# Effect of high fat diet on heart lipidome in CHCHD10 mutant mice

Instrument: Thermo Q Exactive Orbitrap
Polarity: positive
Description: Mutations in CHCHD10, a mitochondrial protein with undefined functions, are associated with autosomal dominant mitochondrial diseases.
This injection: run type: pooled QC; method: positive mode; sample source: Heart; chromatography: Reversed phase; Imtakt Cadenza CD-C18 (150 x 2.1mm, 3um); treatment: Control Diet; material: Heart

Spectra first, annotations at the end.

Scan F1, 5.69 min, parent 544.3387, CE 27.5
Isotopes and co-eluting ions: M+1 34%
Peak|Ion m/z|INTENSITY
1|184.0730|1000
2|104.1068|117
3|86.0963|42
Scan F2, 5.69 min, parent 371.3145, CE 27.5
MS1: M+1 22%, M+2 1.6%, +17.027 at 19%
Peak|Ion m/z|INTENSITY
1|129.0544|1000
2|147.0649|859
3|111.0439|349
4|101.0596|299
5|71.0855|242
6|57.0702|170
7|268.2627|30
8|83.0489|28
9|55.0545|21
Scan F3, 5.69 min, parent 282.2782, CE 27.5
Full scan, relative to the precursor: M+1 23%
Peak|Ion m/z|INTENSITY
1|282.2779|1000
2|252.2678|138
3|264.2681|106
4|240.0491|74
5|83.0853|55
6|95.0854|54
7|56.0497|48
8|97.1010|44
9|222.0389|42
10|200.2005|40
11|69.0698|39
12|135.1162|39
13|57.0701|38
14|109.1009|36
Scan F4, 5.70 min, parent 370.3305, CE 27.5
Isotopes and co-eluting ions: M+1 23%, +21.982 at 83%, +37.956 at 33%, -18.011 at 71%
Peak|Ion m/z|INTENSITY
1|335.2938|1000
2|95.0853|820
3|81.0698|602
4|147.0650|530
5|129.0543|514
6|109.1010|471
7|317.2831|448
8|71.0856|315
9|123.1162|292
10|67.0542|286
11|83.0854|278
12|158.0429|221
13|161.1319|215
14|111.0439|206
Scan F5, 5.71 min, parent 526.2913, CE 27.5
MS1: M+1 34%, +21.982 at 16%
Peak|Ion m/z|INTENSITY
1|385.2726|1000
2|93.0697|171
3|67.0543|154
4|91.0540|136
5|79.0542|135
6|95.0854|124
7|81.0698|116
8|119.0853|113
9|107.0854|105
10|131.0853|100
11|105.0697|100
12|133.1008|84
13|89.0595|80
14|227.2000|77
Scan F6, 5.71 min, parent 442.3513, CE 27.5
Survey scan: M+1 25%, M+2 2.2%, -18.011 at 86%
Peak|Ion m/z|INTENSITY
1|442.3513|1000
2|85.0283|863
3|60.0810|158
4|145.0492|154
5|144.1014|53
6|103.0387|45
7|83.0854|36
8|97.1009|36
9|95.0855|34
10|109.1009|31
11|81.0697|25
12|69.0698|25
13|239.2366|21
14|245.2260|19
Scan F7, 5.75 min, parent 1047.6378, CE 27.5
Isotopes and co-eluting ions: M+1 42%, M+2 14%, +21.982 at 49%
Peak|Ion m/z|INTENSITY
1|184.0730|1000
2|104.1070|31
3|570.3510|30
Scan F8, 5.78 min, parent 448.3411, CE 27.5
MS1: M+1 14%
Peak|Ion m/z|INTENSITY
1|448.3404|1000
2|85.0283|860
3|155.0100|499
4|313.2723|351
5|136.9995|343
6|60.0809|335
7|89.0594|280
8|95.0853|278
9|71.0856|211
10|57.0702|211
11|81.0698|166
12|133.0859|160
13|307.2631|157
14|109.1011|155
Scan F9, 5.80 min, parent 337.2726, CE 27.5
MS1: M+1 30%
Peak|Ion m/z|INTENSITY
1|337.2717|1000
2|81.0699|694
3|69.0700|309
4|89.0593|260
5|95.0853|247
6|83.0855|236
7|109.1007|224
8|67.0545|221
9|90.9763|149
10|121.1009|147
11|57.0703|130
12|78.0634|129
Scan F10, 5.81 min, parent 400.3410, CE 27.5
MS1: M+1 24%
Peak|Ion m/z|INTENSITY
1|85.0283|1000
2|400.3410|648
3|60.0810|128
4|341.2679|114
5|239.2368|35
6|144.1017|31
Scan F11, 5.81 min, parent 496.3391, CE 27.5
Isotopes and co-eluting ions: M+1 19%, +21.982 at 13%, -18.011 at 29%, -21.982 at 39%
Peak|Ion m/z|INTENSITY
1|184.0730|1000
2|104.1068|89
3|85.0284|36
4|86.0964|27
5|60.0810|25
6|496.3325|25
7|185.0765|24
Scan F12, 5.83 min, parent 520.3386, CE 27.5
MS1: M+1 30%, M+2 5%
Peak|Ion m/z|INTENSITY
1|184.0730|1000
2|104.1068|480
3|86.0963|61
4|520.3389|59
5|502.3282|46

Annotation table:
F1 (544.3387): LPC 20:4, C28H50NO7P, [M+H]+; lysophosphatidylcholine by its class-specific fragments. The chain is known only by its carbons and double bonds.
Fragment ions: m/z 86.0963 C5H12N+ | m/z 104.1068 C5H14NO+
F2 (371.3145): C22H42O4, seen as [M+H]+. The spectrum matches Di(2-ethylhexyl) adipate, CCCCC(CC)COC(=O)CCCCC(=O)OCC(CC)CCCC (MSI level 2).
Fragment ions: m/z 55.0545 C4H7+ | m/z 57.0702 C4H9+ | m/z 71.0855 C5H11+ | m/z 101.0596 C5H9O2+ | m/z 111.0439 C6H7O2+ | m/z 129.0544 C6H9O3+ | m/z 147.0649 C6H11O4+
F3 (282.2782): The ion is C18H36NO+. May be an in-source fragment. Confidence 1.00.
Fragment ions: m/z 56.0497 C3H6N+ | m/z 57.0701 C4H9+ | m/z 69.0698 C5H9+ | m/z 83.0853 C6H11+ (C12H25NO lost) | m/z 95.0854 C7H11+ (C11H25NO lost) | m/z 97.1010 C7H13+ (C11H23NO lost) | m/z 109.1009 C8H13+ (C10H23NO lost) | m/z 135.1162 C10H15+ (C8H21NO lost) | m/z 200.2005 C12H26NO+ (C6H10 lost) | m/z 252.2678 C17H34N+ (CH2O lost) | m/z 264.2681 C18H34N+ (H2O lost) | m/z 282.2779 C18H36NO+ precursor
F4 (370.3305): C22H44NO3+; most likely C22H43NO3 as [M+H]+. No structure assigned. Confidence 0.78.
Fragment ions: m/z 67.0542 C5H7+ | m/z 71.0856 C5H11+ | m/z 81.0698 C6H9+ | m/z 83.0854 C6H11+ | m/z 95.0853 C7H11+ | m/z 109.1010 C8H13+ | m/z 111.0439 C6H7O2+ | m/z 123.1162 C9H15+ | m/z 129.0543 C6H9O3+ | m/z 161.1319 C12H17+ | m/z 317.2831 C22H37O+ (2 H2O + NH3 lost) | m/z 335.2938 C22H39O2+ (H2O + NH3 lost)
F5 (526.2913): [M+H]+ of LPE 22:6, C27H44NO7P (rule-based lipid annotation).
Fragment ions: m/z 67.0543 C5H7+ | m/z 79.0542 C6H7+ | m/z 81.0698 C6H9+ | m/z 91.0540 C7H7+ | m/z 93.0697 C7H9+ | m/z 95.0854 C7H11+ | m/z 105.0697 C8H9+ | m/z 107.0854 C8H11+ | m/z 119.0853 C9H11+ | m/z 131.0853 C10H11+ | m/z 133.1008 C10H13+ | m/z 227.2000 C14H27O2+ | m/z 385.2726 C25H37O3+ (C2H8NO4P lost)
F6 (442.3513): CAR 18:1;O, C25H47NO5, [M+H]+; acylcarnitine by its class-specific fragments.
Fragment ions: m/z 60.0810 C3H10N+ | m/z 83.0854 C6H11+ | m/z 85.0283 C4H5O2+ | m/z 97.1009 C7H13+ | m/z 103.0387 C4H7O3+ | m/z 144.1014 C7H14NO2+ | m/z 145.0492 C6H9O4+ | m/z 442.3513 C25H48NO5+ precursor
F7 (1047.6378): No confident match or formula.
F8 (448.3411): acylcarnitine; CAR 20:4; C27H45NO4; [M+H]+.
Fragment ions: m/z 57.0702 C4H9+ | m/z 60.0809 C3H10N+ | m/z 71.0856 C5H11+ | m/z 81.0698 C6H9+ | m/z 85.0283 C4H5O2+ | m/z 95.0853 C7H11+ | m/z 109.1011 C8H13+ | m/z 307.2631 C20H35O2+ (C7H11NO2 lost) | m/z 313.2723 C19H37O3+ (C8H9NO lost) | m/z 448.3404 C27H46NO4+ precursor
F9 (337.2726): The ion is C21H37O3+. Confidence 0.99.
Fragment ions: m/z 57.0703 C4H9+ | m/z 67.0545 C5H7+ | m/z 69.0700 C5H9+ | m/z 81.0699 C6H9+ | m/z 83.0855 C6H11+ | m/z 95.0853 C7H11+ | m/z 109.1007 C8H13+ | m/z 121.1009 C9H13+ | m/z 337.2717 C21H37O3+ precursor
F10 (400.3410): The ion is C23H46NO4+.
Fragment ions: m/z 60.0810 C3H10N+ | m/z 85.0283 C4H5O2+ | m/z 341.2679 C20H37O4+ (C3H9N lost) | m/z 400.3410 C23H46NO4+ precursor
F11 (496.3391): Fragments are those of a lysophosphatidylcholine. Mass fits LPC 16:0, C24H50NO7P, as [M+H]+.
Fragment ions: m/z 104.1068 C5H14NO+
F12 (520.3386): Level 3: LPC 18:2 | C26H50NO7P | [M+H]+.
Fragment ions: m/z 86.0963 C5H12N+ | m/z 104.1068 C5H14NO+ | m/z 502.3282 C26H49NO6P+ (H2O lost) | m/z 520.3389 C26H51NO7P+ precursor
